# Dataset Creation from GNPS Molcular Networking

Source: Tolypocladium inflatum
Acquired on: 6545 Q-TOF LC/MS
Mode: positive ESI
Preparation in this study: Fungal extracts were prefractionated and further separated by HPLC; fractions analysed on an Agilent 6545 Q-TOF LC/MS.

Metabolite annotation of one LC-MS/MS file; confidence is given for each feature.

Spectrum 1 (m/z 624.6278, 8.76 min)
311.294 = 100 C20H39O2+
340.355 = 58 C22H46NO+
341.362 = 17
312.294 = 14
624.630 = 14 precursor
57.070 = 11 C4H9+
89.058 = 10
95.085 = 8 C7H11+
71.085 = 8 C5H11+
373.347 = 8
259.098 = 7
358.365 = 6
70.064 = 6 C4H8N+
307.163 = 6
59.073 = 5
284.185 = 5
184.068 = 5
Identity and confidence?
Likely formula C40H81NO3 ([M+H]+, ion C40H82NO3+). Confidence 0.93.
Ranked candidates for C40H81NO3 [M+H]+: 2-[2-hydroxyethyl(octadecyl)amino]ethyl octadecanoate, CCCCCCCCCCCCCCCCCCN(CCO)CCOC(=O)CCCCCCCCCCCCCCCCC: 0.54; something else: 0.46

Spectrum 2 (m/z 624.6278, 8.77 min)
70.064 = 100 C4H8N+
312.297 = 98
311.292 = 97 C20H39O2+
88.076 = 86 C4H10NO+
57.070 = 83 C4H9+
102.090 = 71
55.055 = 60 C4H7+
71.085 = 48 C5H11+
72.073 = 38
340.354 = 38
95.083 = 33
69.071 = 31 C5H9+
81.033 = 28 C5H5O+
58.073 = 25
93.069 = 23 C7H9+
333.208 = 15
184.073 = 14
83.048 = 11
458.549 = 9
96.092 = 7
138.096 = 5
Which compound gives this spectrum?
Ion formula C40H82NO3+; adduct and structure open. Class: Fatty Acyls. Confidence 0.99.
Ranked candidates for C40H81NO3 [M+H]+: 2-[2-hydroxyethyl(octadecyl)amino]ethyl octadecanoate, CCCCCCCCCCCCCCCCCCN(CCO)CCOC(=O)CCCCCCCCCCCCCCCCC: 0.46; something else: 0.54

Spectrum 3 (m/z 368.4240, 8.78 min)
60.081 = 100 C3H10N+
57.070 = 57 C4H9+
61.084 = 15
58.065 = 11 C3H8N+
99.013 = 7
59.064 = 6
105.071 = 4
Annotation?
Likely formula C25H54N ([M]+, ion C25H54N+). Class: Organonitrogen compounds. Confidence 0.93.
Ranked candidates for C25H54N [M]+: docosyl(trimethyl)azanium, CCCCCCCCCCCCCCCCCCCCCC[N+](C)(C)C: 0.53; something else: 0.47

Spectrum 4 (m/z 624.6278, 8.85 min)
311.293 = 100 C20H39O2+
88.075 = 100
57.070 = 87 C4H9+
69.070 = 45 C5H9+
340.356 = 41 C22H46NO+
101.058 = 32
70.065 = 25
163.149 = 23
312.297 = 23
102.090 = 20
72.088 = 16
109.066 = 8 C7H9O+
103.040 = 7
106.077 = 7
95.085 = 7 C7H11+
83.047 = 7
358.364 = 7
85.099 = 7
142.936 = 7
56.056 = 6
55.051 = 5
101.078 = 4
Which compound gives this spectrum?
Ion formula C40H82NO3+; adduct and structure open. Confidence 0.98.

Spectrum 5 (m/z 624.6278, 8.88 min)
340.358 = 100 C22H46NO+
311.292 = 80 C20H39O2+
341.358 = 39
88.075 = 32 C4H10NO+
102.089 = 29
107.083 = 25
312.299 = 25
283.147 = 23
119.086 = 21 C9H11+
89.060 = 20
624.620 = 20
57.071 = 16 C4H9+
85.103 = 13
71.084 = 13
79.056 = 12
175.145 = 12
121.096 = 11
115.087 = 11
569.308 = 10
112.087 = 10
313.296 = 9
342.357 = 7
479.175 = 5
508.277 = 5
358.364 = 5
341.676 = 5
Which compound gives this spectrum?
Likely formula C40H81NO3 ([M+H]+, ion C40H82NO3+). Confidence 0.92.
Ranked candidates for C40H81NO3 [M+H]+: 2-[2-hydroxyethyl(octadecyl)amino]ethyl octadecanoate, CCCCCCCCCCCCCCCCCCN(CCO)CCOC(=O)CCCCCCCCCCCCCCCCC: 0.53; something else: 0.47

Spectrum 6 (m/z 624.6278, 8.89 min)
340.357 = 100 C22H46NO+
71.085 = 71 C5H11+
57.070 = 63 C4H9+
311.293 = 37 C20H39O2+
72.079 = 37
55.053 = 32 C4H7+
58.065 = 28 C3H8N+
58.042 = 25
70.066 = 25 C4H8N+
91.054 = 25 C7H7+
71.048 = 20 C4H7O+
358.366 = 20 C22H48NO2+
68.049 = 19 C4H6N+
102.090 = 19
85.103 = 18
312.300 = 17
89.081 = 16
103.095 = 16
88.077 = 14
393.223 = 10
64.977 = 8
105.071 = 7 C8H9+
109.102 = 6 C8H13+
569.317 = 4
Annotation?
Ion formula C40H82NO3+; adduct and structure open. Confidence 0.99.
Ranked candidates for C40H81NO3 [M+H]+: 2-[2-hydroxyethyl(octadecyl)amino]ethyl octadecanoate, CCCCCCCCCCCCCCCCCCN(CCO)CCOC(=O)CCCCCCCCCCCCCCCCC: 0.44; something else: 0.56

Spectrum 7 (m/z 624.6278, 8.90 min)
311.294 = 100 C20H39O2+
340.356 = 91 C22H46NO+
312.298 = 44
624.633 = 18 precursor
109.099 = 17
358.368 = 14 C22H48NO2+
154.159 = 14 C10H20N+
360.374 = 14
257.080 = 12
341.359 = 11
248.201 = 10
70.065 = 10 C4H8N+
104.105 = 7
200.938 = 6
207.138 = 6
133.085 = 5
478.283 = 5
93.071 = 5 C7H9+
359.365 = 5
What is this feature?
Likely formula C40H81NO3 ([M+H]+, ion C40H82NO3+). Confidence 0.91.
Ranked candidates for C40H81NO3 [M+H]+: 2-[2-hydroxyethyl(octadecyl)amino]ethyl octadecanoate, CCCCCCCCCCCCCCCCCCN(CCO)CCOC(=O)CCCCCCCCCCCCCCCCC: 0.53; something else: 0.47

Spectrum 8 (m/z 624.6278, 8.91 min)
311.294 = 100 C20H39O2+
71.086 = 87 C5H11+
57.070 = 79 C4H9+
340.354 = 71
55.054 = 66 C4H7+
88.076 = 45 C4H10NO+
102.093 = 40
103.093 = 38
67.055 = 37 C5H7+
85.101 = 34 C6H13+
97.099 = 32
83.085 = 30 C6H11+
135.115 = 27
312.295 = 23
358.371 = 21
313.300 = 20
70.064 = 15 C4H8N+
465.075 = 13
81.071 = 12
479.752 = 9
114.053 = 8
341.360 = 6
341.779 = 5
86.096 = 5 C5H12N+
Best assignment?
Ion formula C40H82NO3+; adduct and structure open. Confidence 0.99.
Ranked candidates for C40H81NO3 [M+H]+: 2-[2-hydroxyethyl(octadecyl)amino]ethyl octadecanoate, CCCCCCCCCCCCCCCCCCN(CCO)CCOC(=O)CCCCCCCCCCCCCCCCC: 0.46; something else: 0.54

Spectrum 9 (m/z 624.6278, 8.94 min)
57.070 = 100 C4H9+
70.065 = 42 C4H8N+
340.355 = 35 C22H46NO+
311.294 = 32 C20H39O2+
97.100 = 32
71.086 = 29 C5H11+
88.075 = 24 C4H10NO+
93.070 = 20 C7H9+
89.079 = 17
83.085 = 15 C6H11+
95.083 = 13
102.090 = 13
91.053 = 11 C7H7+
55.053 = 11
313.298 = 10
410.182 = 8
288.143 = 7
101.060 = 7 C5H9O2+
60.048 = 6
Which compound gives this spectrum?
Ion formula C40H82NO3+; adduct and structure open. Confidence 0.99.
Ranked candidates for C40H81NO3 [M+H]+: 2-[2-hydroxyethyl(octadecyl)amino]ethyl octadecanoate, CCCCCCCCCCCCCCCCCCN(CCO)CCOC(=O)CCCCCCCCCCCCCCCCC: 0.45; something else: 0.55

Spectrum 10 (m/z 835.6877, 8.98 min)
184.073 = 100 C5H15NO4P+
835.685 = 80 precursor
86.096 = 9 C5H12N+
80.951 = 7
185.077 = 5
60.080 = 4 C3H10N+
Annotation?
Ion formula C46H96N2O8P+; adduct and structure open. Class: Glycerophospholipids. Confidence 0.99.

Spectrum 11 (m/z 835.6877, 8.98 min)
184.073 = 100 C5H15NO4P+
86.096 = 20 C5H12N+
185.077 = 11
124.999 = 11 C2H6O4P+
Annotation?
Ion formula C46H96N2O8P+; adduct and structure open. Confidence 0.99.

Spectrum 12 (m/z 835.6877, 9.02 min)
184.072 = 100 C5H15NO4P+
835.689 = 56 precursor
86.095 = 10
651.468 = 8 C33H68N2O8P+
134.089 = 8
651.530 = 6 C36H76O7P+
693.927 = 5
185.076 = 5
580.456 = 5
770.600 = 5
653.545 = 4 C36H78O7P+
104.107 = 4 C5H14NO+
777.543 = 4
What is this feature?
Ion formula C46H96N2O8P+; adduct and structure open. Confidence 0.96.

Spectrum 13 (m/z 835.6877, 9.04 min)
184.073 = 100 C5H15NO4P+
835.686 = 72 precursor
741.354 = 7
146.983 = 6 C4H4O4P+
651.394 = 5
Best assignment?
Ion formula C46H96N2O8P+; adduct and structure open. Confidence 0.99.

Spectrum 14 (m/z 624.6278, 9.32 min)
340.356 = 100 C22H46NO+
311.295 = 48 C20H39O2+
341.359 = 23
624.628 = 22 precursor
312.303 = 12
102.091 = 11 C5H12NO+
342.360 = 9
107.049 = 9 C7H7O+
59.048 = 9 C3H7O+
193.157 = 7
121.104 = 7
183.059 = 6
95.086 = 6 C7H11+
57.070 = 5 C4H9+
71.086 = 5 C5H11+
268.212 = 5
Identity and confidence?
Likely formula C40H81NO3 ([M+H]+, ion C40H82NO3+). Confidence 0.92.
Ranked candidates for C40H81NO3 [M+H]+: 2-[2-hydroxyethyl(octadecyl)amino]ethyl octadecanoate, CCCCCCCCCCCCCCCCCCN(CCO)CCOC(=O)CCCCCCCCCCCCCCCCC: 0.53; something else: 0.47

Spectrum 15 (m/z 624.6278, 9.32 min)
57.070 = 100 C4H9+
311.293 = 60 C20H39O2+
70.065 = 58 C4H8N+
69.070 = 30 C5H9+
102.089 = 27
88.076 = 22 C4H10NO+
83.083 = 19
340.356 = 16 C22H46NO+
312.296 = 16
508.273 = 12
58.065 = 11 C3H8N+
84.080 = 11 C5H10N+
57.034 = 11 C3H5O+
184.075 = 10
73.027 = 9
296.335 = 9
68.060 = 8
79.053 = 8 C6H7+
226.178 = 8
283.267 = 8
79.988 = 6
67.054 = 5 C5H7+
71.084 = 5
95.085 = 4 C7H11+
Which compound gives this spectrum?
Ion formula C40H82NO3+; adduct and structure open. Confidence 0.99.
Ranked candidates for C40H81NO3 [M+H]+: 2-[2-hydroxyethyl(octadecyl)amino]ethyl octadecanoate, CCCCCCCCCCCCCCCCCCN(CCO)CCOC(=O)CCCCCCCCCCCCCCCCC: 0.45; something else: 0.55

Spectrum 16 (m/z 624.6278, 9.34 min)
57.070 = 100 C4H9+
88.075 = 48 C4H10NO+
70.065 = 44 C4H8N+
102.090 = 38 C5H12NO+
311.294 = 38 C20H39O2+
340.357 = 28 C22H46NO+
67.054 = 25 C5H7+
71.086 = 19 C5H11+
313.297 = 11
314.282 = 9
90.092 = 7 C4H12NO+
93.071 = 7 C7H9+
324.353 = 7
125.093 = 7
86.106 = 7
341.361 = 6
314.339 = 6 C20H44NO+
56.049 = 6 C3H6N+
311.257 = 5 C19H35O3+
570.304 = 4
Which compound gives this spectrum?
Ion formula C40H82NO3+; adduct and structure open. Class: Fatty Acyls. Confidence 0.99.
Ranked candidates for C40H81NO3 [M+H]+: 2-[2-hydroxyethyl(octadecyl)amino]ethyl octadecanoate, CCCCCCCCCCCCCCCCCCN(CCO)CCOC(=O)CCCCCCCCCCCCCCCCC: 0.46; something else: 0.54

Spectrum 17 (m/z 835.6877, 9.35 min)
184.073 = 100 C5H15NO4P+
86.096 = 17 C5H12N+
125.000 = 15 C2H6O4P+
104.105 = 6
Which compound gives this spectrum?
Ion formula C46H96N2O8P+; adduct and structure open. Class: Glycerophospholipids. Confidence 0.99.

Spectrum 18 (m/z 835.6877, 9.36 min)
184.073 = 100 C5H15NO4P+
86.096 = 27 C5H12N+
125.000 = 13 C2H6O4P+
185.075 = 5
Identity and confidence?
Ion formula C46H96N2O8P+; adduct and structure open. Class: Glycerophospholipids. Confidence 0.99.

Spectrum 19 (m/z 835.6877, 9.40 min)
184.073 = 100 C5H15NO4P+
86.096 = 30 C5H12N+
124.998 = 10 C4HN2O3+
146.982 = 8
109.100 = 4
Annotation?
Ion formula C46H96N2O8P+; adduct and structure open. Class: Glycerophospholipids. Confidence 0.99.

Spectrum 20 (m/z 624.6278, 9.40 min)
340.357 = 100 C22H46NO+
311.295 = 77 C20H39O2+
341.357 = 41
624.625 = 25 precursor
312.295 = 11
358.365 = 11 C22H48NO2+
95.084 = 9
71.086 = 7 C5H11+
296.329 = 7 C20H42N+
79.053 = 6
199.915 = 5
91.056 = 5
83.086 = 5 C6H11+
115.074 = 5
70.065 = 5 C4H8N+
135.039 = 4
Annotation?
Likely formula C40H81NO3 ([M+H]+, ion C40H82NO3+). Confidence 0.94.
Ranked candidates for C40H81NO3 [M+H]+: 2-[2-hydroxyethyl(octadecyl)amino]ethyl octadecanoate, CCCCCCCCCCCCCCCCCCN(CCO)CCOC(=O)CCCCCCCCCCCCCCCCC: 0.54; something else: 0.46
